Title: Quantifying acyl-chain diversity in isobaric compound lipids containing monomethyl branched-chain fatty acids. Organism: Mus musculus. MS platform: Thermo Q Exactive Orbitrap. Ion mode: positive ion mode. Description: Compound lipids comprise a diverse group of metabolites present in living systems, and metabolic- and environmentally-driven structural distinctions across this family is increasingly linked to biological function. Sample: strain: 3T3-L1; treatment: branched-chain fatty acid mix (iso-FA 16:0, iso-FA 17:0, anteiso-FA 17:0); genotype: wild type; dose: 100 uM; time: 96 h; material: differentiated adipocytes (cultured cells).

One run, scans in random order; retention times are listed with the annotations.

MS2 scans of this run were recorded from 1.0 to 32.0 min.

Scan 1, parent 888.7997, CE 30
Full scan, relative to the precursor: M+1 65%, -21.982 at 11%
67.0541:243[C5H7+] 69.0698:305[C5H9+] 71.0853:76[C5H11+] 81.0696:361[C6H9+] 83.0853:316[C6H11+] 93.0696:109[C7H9+] 95.0853:460[C7H11+] 97.1010:237[C7H13+] 107.0851:92[C8H11+] 109.1009:284[C8H13+] 111.1166:123[C8H15+] 121.1010:254[C9H13+] 123.1163:118[C9H15+] 135.1165:210[C10H15+] 149.1318:101[C11H17+] 251.2355:69[C17H31O+] 265.2515:141[C18H33O+] 589.5181:999[C38H69O4+] 591.5344:145[C38H71O4+] 601.5150:127 603.5341:420[C39H71O4+] 617.5521:95
Interpretation: triacylglycerol; TG 53:3; C56H102O6; [M+NH4]+. Elutes at 25.81 min.

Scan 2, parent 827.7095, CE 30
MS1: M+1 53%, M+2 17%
67.0542:65[C5H7+] 69.0697:110[C5H9+] 71.0855:142[C5H11+] 81.0697:203[C6H9+] 83.0853:154[C6H11+] 85.1010:120[C6H13+] 91.9686:46 92.0078:71 95.0853:173[C7H11+] 97.1012:83[C7H13+] 109.1005:130[C8H13+] 111.1166:53[C8H15+] 123.1166:57[C9H15+] 535.4693:46 549.4870:215[C35H65O4+] 551.5022:137[C35H67O4+] 557.4567:84 563.5009:66 571.4701:280[C35H64NaO4+] 573.4858:124 585.4854:48[C36H66NaO4+] 827.7050:999[C51H96NaO6+ (precursor)]
Interpretation: Likely formula C51H96O6 ([M+Na]+, ion C51H96NaO6+). Class: Glycerolipids. Elutes at 25.37 min.

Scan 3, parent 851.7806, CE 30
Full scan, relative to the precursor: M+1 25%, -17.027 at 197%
67.0540:496[C5H7+] 69.0699:691[C5H9+] 71.0853:307[C5H11+] 81.0696:870[C6H9+] 83.0852:724[C6H11+] 95.0853:999[C7H11+] 96.0886:361 97.1010:582[C7H13+] 109.1010:557[C8H13+] 121.1010:365[C9H13+] 135.1165:395[C10H15+] 550.4851:362 551.4915:557 552.4980:442[C34H66NO4+] 563.4910:446[C35H65NO4+•] 564.5062:491 565.5128:366 576.5103:312[C37H68O4+•] 577.5049:496[C36H67NO4+•] 578.5160:741 579.5250:870 580.5271:692[C36H70NO4+]
Interpretation: Composition C52H103N2O6+; not identified further. This ion alone may not settle the call. Elutes at 25.32 min.

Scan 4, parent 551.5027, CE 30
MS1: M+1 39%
55.0543:92[C4H7+] 57.0700:999[C4H9+] 67.0541:200[C5H7+] 69.0699:209[C5H9+] 71.0853:861[C5H11+] 81.0696:422[C6H9+] 83.0852:337[C6H11+] 85.1011:553[C6H13+] 92.0063:37 92.0127:48 95.0853:740[C7H11+] 97.1010:188[C7H13+] 99.1167:22 109.1009:416[C8H13+] 111.1166:49[C8H15+] 123.1166:197[C9H15+] 125.1318:29 137.1321:118[C10H17+] 151.1480:22 221.2262:26 239.2359:185[C16H31O+] 551.5021:663[C35H67O4+ (precursor)]
Interpretation: Composition C35H67O4+; not identified further. Class: Glycerolipids. Elutes at 26.31 min.

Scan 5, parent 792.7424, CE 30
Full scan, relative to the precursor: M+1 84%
57.0699:272[C4H9+] 67.0540:124[C5H7+] 69.0698:314[C5H9+] 71.0853:341[C5H11+] 81.0696:384[C6H9+] 83.0853:311[C6H11+] 85.1011:211[C6H13+] 92.0085:115 95.0854:459[C7H11+] 97.1011:228[C7H13+] 109.1007:244[C8H13+] 121.1010:161[C9H13+] 123.1165:124[C9H15+] 135.1160:115[C10H15+] 215.2616:114 240.2679:133[C16H34N+] 274.0763:121 521.4546:404[C33H61O4+] 535.4714:999[C34H63O4+] 547.4716:145 549.4836:503 697.6745:127
Interpretation: Ion formula probably C50H98NO5+. Elutes at 26.05 min.

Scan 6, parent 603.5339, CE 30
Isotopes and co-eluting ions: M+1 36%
55.0544:376[C4H7+] 57.0701:238[C4H9+] 67.0542:503[C5H7+] 69.0697:813[C5H9+] 71.0855:103[C5H11+] 81.0697:915[C6H9+] 83.0854:773[C6H11+] 85.1018:103[C6H13+] 92.0104:166 93.0700:298[C7H9+] 95.0854:999[C7H11+] 97.1008:437[C7H13+] 107.0857:285[C8H11+] 109.1010:527[C8H13+] 111.1170:154[C8H15+] 121.1007:443[C9H13+] 123.1173:181[C9H15+] 135.1174:311[C10H15+] 149.1329:152[C11H17+] 247.2425:123 265.2524:320[C18H33O+] 603.5330:860[C39H71O4+ (precursor)]
Interpretation: Composition C39H71O4+; not identified further. Elutes at 26.17 min.

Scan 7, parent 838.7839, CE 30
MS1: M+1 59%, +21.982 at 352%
59.0605:179 60.0809:999 61.0401:75 69.0698:103[C5H9+] 81.0696:146[C6H9+] 83.0850:142[C6H11+] 92.0118:308 95.0853:186[C7H11+] 95.8598:94 109.1009:105[C8H13+] 181.9476:89 338.7463:95 347.3147:96[C20H43O4+] 551.4902:152 564.5069:124 565.5086:129
Interpretation: Composition C52H104NO6+; not identified further. Class: Glycerolipids. Elutes at 25.43 min.

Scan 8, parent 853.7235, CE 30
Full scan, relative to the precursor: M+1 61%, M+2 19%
67.0542:81[C5H7+] 69.0698:118[C5H9+] 71.0853:62[C5H11+] 74.0964:84 81.0696:153[C6H9+] 83.0854:122[C6H11+] 92.0116:84 94.8593:39 95.0854:160[C7H11+] 97.1011:88[C7H13+] 109.1010:86[C8H13+] 121.1011:65[C9H13+] 123.1167:70[C9H15+] 135.1167:54[C10H15+] 149.1327:41[C11H17+] 549.4858:144 571.4721:163[C37H63O4+] 575.5030:136[C37H67O4+] 577.5158:110[C35H70NaO4+] 597.4858:177[C37H66NaO4+] 599.5042:172 853.7203:999[C53H98NaO6+ (precursor)]
Interpretation: Ion formula probably C53H98NaO6+. Elutes at 25.47 min.

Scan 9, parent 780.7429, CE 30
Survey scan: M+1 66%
57.0336:359[C3H5O+] 57.0700:919[C4H9+] 67.0542:146[C5H7+] 69.0698:257[C5H9+] 71.0853:999[C5H11+] 81.0696:284[C6H9+] 83.0852:341[C6H11+] 85.1009:634[C6H13+] 95.0851:430[C7H11+] 97.1010:223[C7H13+] 109.1010:195[C8H13+] 111.1165:159[C8H15+] 121.1011:131[C9H13+] 211.2056:132[C14H27O+] 507.4373:249 509.4523:145 509.4912:134[C33H65O3+] 521.4548:449 523.4709:118[C33H63O4+] 535.4728:247 537.4897:118 549.4877:170
Interpretation: Likely formula C49H94O5 ([M+NH4]+, ion C49H98NO5+). Class: Glycerolipids. Elutes at 25.95 min.

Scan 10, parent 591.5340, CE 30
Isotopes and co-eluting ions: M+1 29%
55.0544:177[C4H7+] 57.0700:546[C4H9+] 67.0542:428[C5H7+] 69.0698:553[C5H9+] 71.0854:451[C5H11+] 79.0540:103[C6H7+] 81.0696:630[C6H9+] 83.0852:638[C6H11+] 85.1011:244[C6H13+] 92.0080:596 92.0138:175 95.0853:999[C7H11+] 97.1011:562[C7H13+] 109.1011:641[C8H13+] 111.1162:252[C8H15+] 121.1011:227[C9H13+] 123.1167:239[C9H15+] 135.1168:268[C10H15+] 149.1327:133[C11H17+] 265.2518:132[C18H33O+] 456.3303:105 591.5364:904[C38H71O4+ (precursor)]
Interpretation: Composition C38H71O4+; not identified further. Class: Glycerolipids. Elutes at 25.63 min.

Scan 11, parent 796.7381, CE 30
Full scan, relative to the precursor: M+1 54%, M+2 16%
57.0700:482[C4H9+] 67.0542:110[C5H7+] 69.0698:128[C5H9+] 71.0855:409[C5H11+] 81.0696:244[C6H9+] 83.0853:172[C6H11+] 85.1010:296[C6H13+] 92.0108:72 95.0853:401[C7H11+] 97.1010:117[C7H13+] 99.1169:22 109.1008:223[C8H13+] 111.1165:61[C8H15+] 123.1163:126[C9H15+] 125.1322:28 137.1324:54[C10H17+] 211.2050:69[C14H27O+] 225.2208:32 239.2363:128[C16H31O+] 523.4711:999[C33H63O4+] 537.4855:265[C34H65O4+] 551.5029:432[C35H67O4+]
Interpretation: Lipid: TG 46:0 (C49H94O6, [M+NH4]+). Elutes at 25.57 min.

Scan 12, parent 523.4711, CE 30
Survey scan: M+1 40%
55.0544:67[C4H7+] 57.0700:999[C4H9+] 67.0541:199[C5H7+] 69.0699:268[C5H9+] 71.0853:758[C5H11+] 81.0696:378[C6H9+] 83.0852:268[C6H11+] 85.0649:27 85.1011:476[C6H13+] 92.0087:123 95.0853:640[C7H11+] 97.1011:158[C7H13+] 109.1010:340[C8H13+] 111.1165:101[C8H15+] 123.1164:163[C9H15+] 137.1321:88[C10H17+] 204.9158:26 211.2054:130[C14H27O+] 220.1822:27 232.7331:27 239.2364:71[C16H31O+] 523.4714:711[C33H63O4+ (precursor)]
Interpretation: Composition C33H63O4+; not identified further. Class: Glycerolipids. Elutes at 25.61 min.

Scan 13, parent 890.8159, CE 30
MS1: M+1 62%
67.0540:130[C5H7+] 69.0698:200[C5H9+] 71.0854:90[C5H11+] 81.0696:261[C6H9+] 83.0853:227[C6H11+] 85.1010:52[C6H13+] 93.0696:46[C7H9+] 95.0853:344[C7H11+] 97.1010:219[C7H13+] 107.0854:48[C8H11+] 109.1010:189[C8H13+] 111.1166:91[C8H15+] 121.1009:130[C9H13+] 123.1164:82[C9H15+] 135.1165:112[C10H15+] 137.1320:43[C10H17+] 149.1315:67[C11H17+] 151.1477:31 247.2426:48 265.2511:121[C18H33O+] 591.5325:999[C38H71O4+] 603.5341:501[C39H71O4+]
Interpretation: Level 3: TG 53:2 | C56H104O6 | [M+NH4]+. Only the total of carbons and double bonds is known. Elutes at 26.34 min.

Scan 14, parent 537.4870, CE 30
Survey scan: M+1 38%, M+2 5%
55.0543:83[C4H7+] 57.0700:999[C4H9+] 67.0541:246[C5H7+] 69.0698:278[C5H9+] 71.0854:937[C5H11+] 81.0696:410[C6H9+] 83.0853:324[C6H11+] 85.1010:561[C6H13+] 92.0118:108 93.0364:50 95.0853:776[C7H11+] 97.1009:194[C7H13+] 109.1009:461[C8H13+] 111.1166:107[C8H15+] 123.1165:182[C9H15+] 125.1322:52[C9H17+] 137.1322:83[C10H17+] 151.1478:57[C11H19+] 225.2197:132 239.2369:101[C16H31O+] 282.2787:66 537.4857:850[C34H65O4+ (precursor)]
Interpretation: Composition C34H65O4+; not identified further. Elutes at 26.00 min.

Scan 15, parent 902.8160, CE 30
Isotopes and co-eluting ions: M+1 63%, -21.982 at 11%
67.0541:127[C5H7+] 67.0597:42 69.0699:165[C5H9+] 71.0853:32 81.0696:180[C6H9+] 83.0852:169[C6H11+] 93.0696:57[C7H9+] 95.0853:226[C7H11+] 97.1010:145[C7H13+] 107.0854:47[C8H11+] 109.1010:134[C8H13+] 111.1163:65[C8H15+] 121.1010:141[C9H13+] 123.1163:53[C9H15+] 135.1167:138[C10H15+] 149.1317:60[C11H17+] 247.2418:50[C18H31+] 265.2519:127[C18H33O+] 339.2887:56[C21H39O3+] 575.4984:31 603.5340:999[C39H71O4+] 631.5621:40
Interpretation: [M+NH4]+ of TG 54:3, C57H104O6 (rule-based lipid annotation). Elutes at 26.13 min.

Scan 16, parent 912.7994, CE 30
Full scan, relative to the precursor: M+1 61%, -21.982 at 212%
67.0541:453[C5H7+] 69.0698:426[C5H9+] 71.0853:269[C5H11+] 79.0540:306[C6H7+] 81.0696:625[C6H9+] 83.0855:472[C6H11+] 92.0091:238 93.0699:240[C7H9+] 95.0852:999[C7H11+] 97.1011:337[C7H13+] 105.0695:292[C8H9+] 107.0855:271[C8H11+] 109.1010:401[C8H13+] 119.0854:365[C9H11+] 121.1008:472[C9H13+] 131.0853:252[C10H11+] 135.1165:276[C10H15+] 203.1788:359[C15H23+] 327.2889:251[C20H39O3+] 339.2889:336[C21H39O3+] 589.5159:254[C38H69O4+] 591.5330:701[C38H71O4+]
Interpretation: Likely formula C58H102O6 ([M+NH4]+, ion C58H106NO6+). Class: Glycerolipids. Elutes at 25.50 min.

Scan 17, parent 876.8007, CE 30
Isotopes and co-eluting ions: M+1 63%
67.0541:181[C5H7+] 69.0698:218[C5H9+] 71.0853:143[C5H11+] 81.0697:316[C6H9+] 83.0852:269[C6H11+] 85.1011:131[C6H13+] 93.0696:67[C7H9+] 95.0854:406[C7H11+] 97.1010:182[C7H13+] 107.0854:45[C8H11+] 109.1010:220[C8H13+] 111.1169:85[C8H15+] 121.1011:175[C9H13+] 123.1165:106[C9H15+] 135.1165:157[C10H15+] 149.1320:85[C11H17+] 239.2352:64 265.2519:140[C18H33O+] 575.5012:63[C37H67O4+] 577.5193:999[C37H69O4+] 603.5341:541[C39H71O4+] 605.5483:71[C39H73O4+]
Interpretation: Lipid: TG 52:2 (C55H102O6, [M+NH4]+). Elutes at 26.18 min.

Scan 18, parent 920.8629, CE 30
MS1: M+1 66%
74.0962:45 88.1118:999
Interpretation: Composition C58H114NO6+; not identified further. Elutes at 26.23 min.

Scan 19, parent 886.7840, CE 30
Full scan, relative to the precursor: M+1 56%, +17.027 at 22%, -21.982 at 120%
67.0540:450[C5H7+] 69.0699:423[C5H9+] 71.0852:310[C5H11+] 79.0540:216[C6H7+] 81.0697:804[C6H9+] 83.0853:547[C6H11+] 85.1010:226[C6H13+] 93.0695:437[C7H9+] 95.0852:999[C7H11+] 97.1011:432[C7H13+] 107.0850:259[C8H11+] 109.1009:487[C8H13+] 121.1009:564[C9H13+] 123.1166:321[C9H15+] 135.1166:432[C10H15+] 149.1319:186[C11H17+] 327.2899:285 563.5007:898[C36H67O4+] 589.5209:227 591.5298:197 599.5015:196[C39H67O4+] 615.5329:196[C40H71O4+]
Interpretation: Ion formula probably C56H104NO6+. Elutes at 25.36 min.

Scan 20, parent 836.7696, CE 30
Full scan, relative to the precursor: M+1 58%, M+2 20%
67.0540:206[C5H7+] 69.0699:228[C5H9+] 71.0853:413[C5H11+] 81.0696:414[C6H9+] 83.0853:334[C6H11+] 85.1010:279[C6H13+] 92.0086:64 95.0853:540[C7H11+] 97.1010:243[C7H13+] 109.1009:318[C8H13+] 111.1166:117[C8H15+] 121.1012:95[C9H13+] 123.1165:162[C9H15+] 135.1166:137[C10H15+] 137.1320:99[C10H17+] 239.2363:135[C16H31O+] 537.4846:247 549.4841:340 551.5024:225[C35H67O4+] 563.5000:999 565.5180:296[C36H69O4+] 577.5194:294[C37H69O4+]
Interpretation: Lipid: TG 49:1 (C52H98O6, [M+NH4]+). Elutes at 25.93 min.

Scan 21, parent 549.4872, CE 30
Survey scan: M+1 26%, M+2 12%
55.0543:236[C4H7+] 57.0337:211[C3H5O+] 57.0699:999[C4H9+] 67.0540:245[C5H7+] 69.0698:422[C5H9+] 71.0853:645[C5H11+] 81.0696:492[C6H9+] 83.0852:620[C6H11+] 85.1010:472[C6H13+] 88.1119:101 92.0095:327 95.0853:600[C7H11+] 97.1010:327[C7H13+] 102.1272:130 107.0852:125[C8H11+] 109.1010:302[C8H13+] 111.1165:99[C8H15+] 121.1010:219[C9H13+] 123.1165:206[C9H15+] 135.1166:157[C10H15+] 545.4606:87 549.4833:542[C35H65O4+ (precursor)]
Interpretation: Likely formula C35H66O5 ([M+H-H2O]+, ion C35H65O4+). Class: Glycerolipids. Elutes at 26.28 min.

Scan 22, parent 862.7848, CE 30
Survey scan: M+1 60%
67.0543:263[C5H7+] 69.0697:345[C5H9+] 71.0853:157[C5H11+] 81.0697:511[C6H9+] 83.0854:418[C6H11+] 85.1009:122[C6H13+] 93.0697:89[C7H9+] 95.0854:610[C7H11+] 97.1007:373[C7H13+] 109.1009:355[C8H13+] 111.1167:144[C8H15+] 121.1007:271[C9H13+] 123.1166:197[C9H15+] 135.1163:247[C10H15+] 149.1320:108[C11H17+] 237.2207:139[C16H29O+] 265.2512:146[C18H33O+] 563.4993:999 575.5027:951[C37H67O4+] 577.5192:127[C37H69O4+] 589.5192:86[C38H69O4+] 591.5356:861
Interpretation: [M+NH4]+ of TG 51:2, C54H100O6 (rule-based lipid annotation). Elutes at 25.64 min.

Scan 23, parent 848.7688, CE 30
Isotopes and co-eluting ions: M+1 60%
67.0540:255[C5H7+] 69.0698:402[C5H9+] 71.0853:287[C5H11+] 81.0697:490[C6H9+] 83.0853:454[C6H11+] 85.1010:173[C6H13+] 93.0694:98[C7H9+] 95.0853:614[C7H11+] 97.1010:330[C7H13+] 107.0850:103[C8H11+] 109.1009:311[C8H13+] 111.1164:147[C8H15+] 121.1010:290[C9H13+] 123.1163:217[C9H15+] 135.1167:245[C10H15+] 149.1315:120[C11H17+] 237.2201:105[C16H29O+] 265.2515:121[C18H33O+] 549.4839:999 563.5001:192 575.4997:846 577.5193:839[C37H69O4+]
Interpretation: Level 3: TG 50:2 | C53H98O6 | [M+NH4]+. Elutes at 25.41 min.
